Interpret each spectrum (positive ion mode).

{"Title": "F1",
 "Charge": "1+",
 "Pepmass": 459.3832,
 "peakList": [[69.070, 0.08, "C5H9+"], [81.070, 0.11, "C6H9+"], [83.086, 0.05, "C6H11+"], [93.070, 0.04, "C7H9+"], [95.086, 0.09, "C7H11+"], [97.101, 0.08, "C7H13+"], [107.086, 0.04], [109.101, 0.09, "C8H13+"], [111.117, 0.05, "C8H15+"], [121.101, 0.05, "C9H13+"], [135.117, 0.04, "C10H15+"], [149.096, 0.10, "C10H13O+"], [149.132, 0.04, "C11H17+"], [163.112, 0.07, "C11H15O+"], [165.091, 1.00, "C10H13O2+"], [175.112, 0.05, "C12H15O+"], [177.091, 0.08, "C11H13O2+"], [191.107, 0.11, "C12H15O2+"], [199.111, 0.06, "C14H15O+"], [203.106, 0.06, "C13H15O2+"], [205.122, 0.12, "C13H17O2+"], [441.335, 0.07]]}
Composition C30H51O3+; not identified further. Observed at 7.9 min.

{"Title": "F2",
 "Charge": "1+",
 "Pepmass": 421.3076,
 "peakList": [[67.054, 0.12, "C5H7+"], [68.882, 0.04], [81.070, 0.15, "C6H9+"], [95.086, 0.14, "C7H11+"], [109.101, 0.12, "C8H13+"], [123.117, 0.08, "C9H15+"], [135.117, 0.05, "C10H15+"], [172.141, 0.06], [421.307, 1.00, "precursor"]]}
Composition C27H42NaO2+; not identified further. This ion alone may not settle the call. Observed at 8.0 min.

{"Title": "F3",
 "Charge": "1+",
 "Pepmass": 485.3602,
 "peakList": [[82.916, 0.03], [165.088, 0.41, "C8H14NaO2+"], [249.925, 0.03], [312.934, 0.03], [368.304, 0.04], [385.131, 0.04], [467.348, 0.12, "C29H48NaO3+ (loss of H2O)"], [485.360, 1.00, "precursor"]]}
Best formula C29H50O4 as [M+Na]+; not identified further. Observed at 7.8 min.

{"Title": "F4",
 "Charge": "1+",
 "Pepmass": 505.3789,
 "peakList": [[69.045, 0.60, "C3H5N2+"], [176.992, 0.02], [203.143, 0.03], [219.174, 1.00, "C15H23O+"], [287.212, 0.10, "C18H27N2O+"], [505.380, 0.08, "precursor"]]}
Composition C33H49N2O2+; not identified further. Observed at 6.8 min.

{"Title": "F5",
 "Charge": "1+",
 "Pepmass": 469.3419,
 "peakList": [[83.086, 0.04, "C6H11+"], [98.984, 0.09], [146.060, 0.15, "C9H8NO+"], [155.010, 0.15], [159.091, 0.29, "C10H11N2+"], [188.071, 1.00, "C11H10NO2+"], [205.097, 0.37, "C11H13N2O2+"], [220.038, 0.04], [273.847, 0.04], [311.295, 0.05, "C20H39O2+ (loss of C9H6N2O)"], [368.353, 0.06], [369.354, 0.08]]}
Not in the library, but it fragments like FA 17:1 amide of tryptophan offset by +14.0157 = +CH2. Ion C29H45N2O3+, neutral C29H44N2O3. The link is tentative. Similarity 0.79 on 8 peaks. Observed at 8.2 min.

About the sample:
Source given for the study: environmental samples
Acquired on: Q Exactive
Method: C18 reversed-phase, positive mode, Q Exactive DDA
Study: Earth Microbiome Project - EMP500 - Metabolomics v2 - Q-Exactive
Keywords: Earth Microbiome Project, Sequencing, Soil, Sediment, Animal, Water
